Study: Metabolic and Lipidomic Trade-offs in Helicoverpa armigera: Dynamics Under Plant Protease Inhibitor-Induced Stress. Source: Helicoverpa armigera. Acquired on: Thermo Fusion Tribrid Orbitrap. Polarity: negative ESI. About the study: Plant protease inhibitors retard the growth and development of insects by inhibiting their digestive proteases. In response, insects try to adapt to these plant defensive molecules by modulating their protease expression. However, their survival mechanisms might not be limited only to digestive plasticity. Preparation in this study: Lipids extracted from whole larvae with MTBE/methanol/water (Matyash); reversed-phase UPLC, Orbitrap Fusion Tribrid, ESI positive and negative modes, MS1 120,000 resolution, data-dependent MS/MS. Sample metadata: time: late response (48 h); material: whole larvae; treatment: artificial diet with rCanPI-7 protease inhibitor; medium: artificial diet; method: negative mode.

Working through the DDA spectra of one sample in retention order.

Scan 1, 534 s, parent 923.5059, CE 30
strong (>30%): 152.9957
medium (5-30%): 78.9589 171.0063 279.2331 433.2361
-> Tentative: *OCC(O)COP(=O)(O)OCC(O)COP(=O)(O)OCC(O)CO* with * = 2 chains, 36:4 in total (C45H82O15P2, [M-H]-).
Peak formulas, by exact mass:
  78.9589 O3P-
  152.9957 C3H6O5P-
  171.0063 C3H8O6P-
  279.2331 C18H31O2-

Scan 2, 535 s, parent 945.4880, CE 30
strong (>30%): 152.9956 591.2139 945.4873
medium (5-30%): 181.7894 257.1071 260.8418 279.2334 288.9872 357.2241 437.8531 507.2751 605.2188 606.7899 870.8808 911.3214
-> Composition C45H80NaO15P2-; not identified further. Likely class: Glycerophospholipids. Another ion of the same compound would help confirm this.
Peak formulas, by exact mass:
  279.2334 C18H31O2-
  945.4873 C45H80NaO15P2- precursor

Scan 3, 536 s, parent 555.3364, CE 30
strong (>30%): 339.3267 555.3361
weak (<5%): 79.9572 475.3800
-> C30H51O7S-; most likely C30H52O7S as [M-H]-. No structure assigned.
Peak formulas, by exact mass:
  339.3267 C22H43O2-
  555.3361 C30H51O7S- precursor

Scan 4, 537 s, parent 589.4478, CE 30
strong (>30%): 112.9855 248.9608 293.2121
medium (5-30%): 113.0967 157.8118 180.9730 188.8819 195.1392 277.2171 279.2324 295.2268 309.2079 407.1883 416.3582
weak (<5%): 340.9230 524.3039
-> Composition C34H62NaO6-; not identified further. Another ion of the same compound would help confirm this.
Peak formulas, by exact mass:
  112.9855 C2H2NaO4-
  113.0967 C7H13O-
  195.1392 C12H19O2-
  277.2171 C18H29O2-
  293.2121 C18H29O3-
  309.2079 C18H29O4-

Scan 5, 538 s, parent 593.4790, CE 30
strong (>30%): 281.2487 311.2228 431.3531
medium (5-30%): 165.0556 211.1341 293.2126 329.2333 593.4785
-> Composition C36H65O6-; not identified further. Likely class: Fatty Acyls.
Peak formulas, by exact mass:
  165.0556 C9H9O3-
  211.1341 C12H19O3-
  281.2487 C18H33O2-
  293.2126 C18H29O3-
  311.2228 C18H31O4-
  329.2333 C18H33O5-
  431.3531 C28H47O3- (loss of C8H18O3)
  593.4785 C36H65O6- precursor

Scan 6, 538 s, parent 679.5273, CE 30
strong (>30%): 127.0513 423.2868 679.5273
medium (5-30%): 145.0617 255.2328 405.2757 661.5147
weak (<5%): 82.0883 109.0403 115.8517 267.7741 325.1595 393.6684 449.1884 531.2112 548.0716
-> Composition C39H71N2O7-; not identified further. Likely class: Carboxylic acids and derivatives.
Peak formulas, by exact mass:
  109.0403 C5H5N2O-
  127.0513 C5H7N2O2-
  145.0617 C5H9N2O3-
  255.2328 C16H31O2-
  325.1595 C24H21O-
  405.2757 C23H37N2O4-
  423.2868 C23H39N2O5-
  661.5147 C39H69N2O6- (loss of H2O)
  679.5273 C39H71N2O7- precursor

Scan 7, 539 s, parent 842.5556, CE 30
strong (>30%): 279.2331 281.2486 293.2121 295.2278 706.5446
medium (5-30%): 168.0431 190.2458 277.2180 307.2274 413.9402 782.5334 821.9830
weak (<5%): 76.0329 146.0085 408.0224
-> [M+HCOO]- of PC 36:4;O, C44H80NO9P.
Peak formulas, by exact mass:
  146.0085 C4H4NO5-
  168.0431 C4H11NO4P-
  277.2180 C18H29O2-
  279.2331 C18H31O2-
  281.2486 C18H33O2-
  293.2121 C18H29O3-
  295.2278 C18H31O3-
  307.2274 C19H31O3-
  782.5334 C43H77NO9P- (loss of C2H4O2)

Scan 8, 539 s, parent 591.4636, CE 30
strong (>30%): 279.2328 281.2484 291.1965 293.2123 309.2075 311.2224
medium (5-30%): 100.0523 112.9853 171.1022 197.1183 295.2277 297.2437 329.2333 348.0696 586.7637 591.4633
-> C36H63O6-; most likely C36H64O6 as [M-H]-. No structure assigned. Likely class: Fatty Acyls.
Possible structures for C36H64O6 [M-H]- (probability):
  CCCCCCCCC=CCCCCCCC(OC(=O)CCCCCCCC=CCCCCCCCC(=O)O)C(=O)O 0.11
  12-(12-hydroxy-2-oxooctadec-9-enoyl)oxyoctadec-9-enoic acid, CCCCCCC(O)CC=CCCCCCCC(=O)C(=O)OC(CC=CCCCCCCCC(=O)O)CCCCCC 0.09
  CCCCCC=CCC=CCCCCCCCC(=O)OC(C=CC(CCCCCCCC(=O)O)OO)CCCCCC (in silico) 0.03
  something else 0.77
Peak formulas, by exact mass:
  171.1022 C9H15O3-
  197.1183 C11H17O3-
  279.2328 C18H31O2-
  281.2484 C18H33O2-
  291.1965 C18H27O3-
  293.2123 C18H29O3-
  295.2277 C18H31O3-
  297.2437 C18H33O3-
  309.2075 C18H29O4-
  311.2224 C18H31O4-
  329.2333 C18H33O5-
  591.4633 C36H63O6- precursor

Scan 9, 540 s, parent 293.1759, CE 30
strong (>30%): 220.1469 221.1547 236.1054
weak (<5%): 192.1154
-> C17H25O4-; most likely C17H26O4 as [M-H]-. No structure assigned.
Possible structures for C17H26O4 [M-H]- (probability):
  CC(C)(C)C1=CC(O)(CCC(=O)O)C=C(C(C)(C)C)C1=O 0.36
  CCOC(=O)C1=CC(O)(C(C)(C)C)C(=O)C(C(C)(C)C)=C1 0.04
  (3,5-ditert-butyl-4-hydroxyphenyl) 3-hydroxypropanoate, CC(C)(C)c1cc(OC(=O)CCO)cc(C(C)(C)C)c1O 0.04
  something else 0.56
Peak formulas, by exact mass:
  220.1469 C14H20O2-•
  221.1547 C14H21O2- (loss of C3H4O2)
  236.1054 C13H16O4-•

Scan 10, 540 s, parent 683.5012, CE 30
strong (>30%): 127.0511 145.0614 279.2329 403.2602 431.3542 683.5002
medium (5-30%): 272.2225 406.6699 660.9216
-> Composition C41H67N2O6-; not identified further. Likely class: Carboxylic acids and derivatives.
Peak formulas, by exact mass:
  127.0511 C5H7N2O2-
  145.0614 C5H9N2O3-
  272.2225 C15H30NO3-
  279.2329 C18H31O2-
  403.2602 C23H35N2O4-
  431.3542 C28H47O3-
  683.5002 C41H67N2O6- precursor

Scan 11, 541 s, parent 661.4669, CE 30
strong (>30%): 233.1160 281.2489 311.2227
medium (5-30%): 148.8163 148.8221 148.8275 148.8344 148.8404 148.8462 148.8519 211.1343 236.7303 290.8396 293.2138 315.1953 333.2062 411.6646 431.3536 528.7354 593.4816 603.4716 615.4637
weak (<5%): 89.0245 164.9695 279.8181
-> Composition C37H66NaO8-; not identified further. Likely class: Fatty Acyls. Another ion of the same compound would help confirm this.
Peak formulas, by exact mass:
  89.0245 C3H5O3-
  211.1343 C12H19O3-
  233.1160 C12H18NaO3-
  281.2489 C18H33O2-
  293.2138 C18H29O3-
  311.2227 C18H31O4-
  593.4816 C36H65O6- (loss of CHNaO2)
  615.4637 C36H64NaO6- (loss of CH2O2)

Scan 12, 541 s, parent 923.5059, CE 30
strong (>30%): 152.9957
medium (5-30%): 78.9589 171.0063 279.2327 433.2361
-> [M-H]- of C45H82O15P2. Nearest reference: *OCC(O)COP(=O)(O)OCC(O)COP(=O)(O)OCC(O)CO* with * = 2 chains, 36:4 in total; the fit is partial.
Peak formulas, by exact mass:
  78.9589 O3P-
  152.9957 C3H6O5P-
  171.0063 C3H8O6P-
  279.2327 C18H31O2-

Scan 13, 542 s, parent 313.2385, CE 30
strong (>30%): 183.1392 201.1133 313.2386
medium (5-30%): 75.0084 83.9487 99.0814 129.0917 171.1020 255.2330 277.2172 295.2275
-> Composition C18H33O4-; not identified further. Likely class: Fatty Acyls.
Peak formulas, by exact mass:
  75.0084 C2H3O3-
  99.0814 C6H11O-
  129.0917 C7H13O2- (loss of C11H20O2)
  171.1020 C9H15O3- (loss of C9H18O)
  183.1392 C11H19O2- (loss of C7H14O2)
  201.1133 C10H17O4- (loss of C8H16)
  255.2330 C16H31O2- (loss of C2H2O2)
  277.2172 C18H29O2- (loss of 2 H2O)
  295.2275 C18H31O3- (loss of H2O)
  313.2386 C18H33O4- precursor

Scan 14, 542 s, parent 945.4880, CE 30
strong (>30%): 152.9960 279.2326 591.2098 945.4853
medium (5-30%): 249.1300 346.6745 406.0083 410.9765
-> [M+Na-2H]- of C45H82O15P2: DLCL 36:4, CCCCCC=CC=CCCCCCCCCC(=O)OCC(O)COP(=O)(O)OCC(O)COP(=O)(O)OCC(O)COC(=O)CCCCCCCCC=CC=CCCCCC, or an isomer much like it. Likely class: Glycerophospholipids. Another ion of the same compound would help confirm this.
Peak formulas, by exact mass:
  249.1300 C18H17O-
  279.2326 C18H31O2-
  945.4853 C45H80NaO15P2- precursor

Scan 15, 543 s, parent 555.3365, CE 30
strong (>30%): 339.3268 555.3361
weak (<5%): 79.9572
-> C30H51O7S-; most likely C30H52O7S as [M-H]-. No structure assigned.
Peak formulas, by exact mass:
  339.3268 C22H43O2-
  555.3361 C30H51O7S- precursor

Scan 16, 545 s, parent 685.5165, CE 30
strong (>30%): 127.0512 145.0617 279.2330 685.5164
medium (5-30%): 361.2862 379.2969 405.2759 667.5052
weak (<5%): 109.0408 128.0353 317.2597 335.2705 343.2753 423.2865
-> Composition C41H69N2O6-; not identified further. Likely class: Carboxylic acids and derivatives.
Peak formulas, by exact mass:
  109.0408 C5H5N2O-
  127.0512 C5H7N2O2-
  128.0353 C5H6NO3-
  145.0617 C5H9N2O3-
  279.2330 C18H31O2-
  317.2597 C20H33N2O-
  335.2705 C20H35N2O2-
  343.2753 C22H35N2O-
  361.2862 C22H37N2O2-
  379.2969 C22H39N2O3-
  405.2759 C23H37N2O4-
  423.2865 C23H39N2O5-
  667.5052 C41H67N2O5- (loss of H2O)
  685.5164 C41H69N2O6- precursor

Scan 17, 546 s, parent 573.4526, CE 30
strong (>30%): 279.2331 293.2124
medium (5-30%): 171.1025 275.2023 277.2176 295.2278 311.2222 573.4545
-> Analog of *OC(C=CCCCCCC)CCCCCCC(=O)O with * = one 18:2 acyl chain; mass difference +42.0106, +C2H2O. So [M-H]- of C36H62O5. The link is tentative.
Peak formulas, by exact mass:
  275.2023 C18H27O2-
  277.2176 C18H29O2-
  279.2331 C18H31O2-
  293.2124 C18H29O3-
  295.2278 C18H31O3-
  311.2222 C18H31O4-
  573.4545 C36H61O5- precursor

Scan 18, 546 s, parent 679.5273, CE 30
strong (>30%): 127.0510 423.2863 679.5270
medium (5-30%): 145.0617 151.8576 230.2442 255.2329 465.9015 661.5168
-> Composition C39H71N2O7-; not identified further. Likely class: Carboxylic acids and derivatives.
Peak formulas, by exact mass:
  127.0510 C5H7N2O2-
  145.0617 C5H9N2O3-
  255.2329 C16H31O2-
  423.2863 C23H39N2O5-
  661.5168 C39H69N2O6- (loss of H2O)
  679.5270 C39H71N2O7- precursor

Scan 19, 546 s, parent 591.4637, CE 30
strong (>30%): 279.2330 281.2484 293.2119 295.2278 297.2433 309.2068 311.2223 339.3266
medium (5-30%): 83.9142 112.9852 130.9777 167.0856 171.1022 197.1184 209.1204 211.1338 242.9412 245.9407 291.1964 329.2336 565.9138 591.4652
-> C36H63O6-; most likely C36H64O6 as [M-H]-. No structure assigned. Likely class: Fatty Acyls.
Possible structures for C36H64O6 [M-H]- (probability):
  CCCCCCCCC=CCCCCCCC(OC(=O)CCCCCCCC=CCCCCCCCC(=O)O)C(=O)O 0.11
  12-(12-hydroxy-2-oxooctadec-9-enoyl)oxyoctadec-9-enoic acid, CCCCCCC(O)CC=CCCCCCCC(=O)C(=O)OC(CC=CCCCCCCCC(=O)O)CCCCCC 0.09
  CCCCCC=CCC=CCCCCCCCC(=O)OC(C=CC(CCCCCCCC(=O)O)OO)CCCCCC (in silico) 0.03
  something else 0.77
Peak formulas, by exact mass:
  167.0856 C13H11-
  171.1022 C9H15O3-
  197.1184 C11H17O3-
  211.1338 C12H19O3-
  279.2330 C18H31O2-
  281.2484 C18H33O2-
  291.1964 C18H27O3-
  293.2119 C18H29O3-
  295.2278 C18H31O3-
  297.2433 C18H33O3-
  309.2068 C18H29O4-
  311.2223 C18H31O4-
  329.2336 C18H33O5-
  339.3266 C22H43O2-
  591.4652 C36H63O6- precursor

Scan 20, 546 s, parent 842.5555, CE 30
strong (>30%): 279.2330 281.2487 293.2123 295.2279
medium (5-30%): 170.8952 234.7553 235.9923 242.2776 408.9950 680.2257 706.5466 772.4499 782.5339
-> [M+HCOO]- of PC 36:4;O, C44H80NO9P.
Peak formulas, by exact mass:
  279.2330 C18H31O2-
  281.2487 C18H33O2-
  293.2123 C18H29O3-
  295.2279 C18H31O3-
  782.5339 C43H77NO9P- (loss of C2H4O2)

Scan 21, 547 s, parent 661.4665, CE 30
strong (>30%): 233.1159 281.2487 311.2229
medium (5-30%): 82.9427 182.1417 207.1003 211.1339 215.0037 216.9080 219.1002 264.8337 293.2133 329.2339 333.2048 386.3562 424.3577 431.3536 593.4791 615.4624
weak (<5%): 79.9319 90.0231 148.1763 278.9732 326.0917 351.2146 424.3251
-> Composition C37H66NaO8-; not identified further. Likely class: Fatty Acyls. Another ion of the same compound would help confirm this.
Peak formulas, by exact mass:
  207.1003 C10H16NaO3-
  211.1339 C12H19O3-
  219.1002 C11H16NaO3-
  233.1159 C12H18NaO3-
  281.2487 C18H33O2-
  293.2133 C18H29O3-
  311.2229 C18H31O4-
  329.2339 C18H33O5-
  351.2146 C18H32NaO5-
  615.4624 C36H64NaO6- (loss of CH2O2)

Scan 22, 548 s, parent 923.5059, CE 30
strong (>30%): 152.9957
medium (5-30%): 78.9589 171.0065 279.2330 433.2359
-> [M-H]- of C45H82O15P2: DLCL 36:4, CCCCCC=CC=CCCCCCCCCC(=O)OCC(O)COP(=O)(O)OCC(O)COP(=O)(O)OCC(O)COC(=O)CCCCCCCCC=CC=CCCCCC, or an isomer much like it. Likely class: Glycerophospholipids.
Possible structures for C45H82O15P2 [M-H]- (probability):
  DLCL 36:4, CCCCCC=CC=CCCCCCCCCC(=O)OCC(O)COP(=O)(O)OCC(O)COP(=O)(O)OCC(O)COC(=O)CCCCCCCCC=CC=CCCCCC 0.42
  something else 0.58
Peak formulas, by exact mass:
  78.9589 O3P-
  152.9957 C3H6O5P-
  171.0065 C3H8O6P-
  279.2330 C18H31O2-
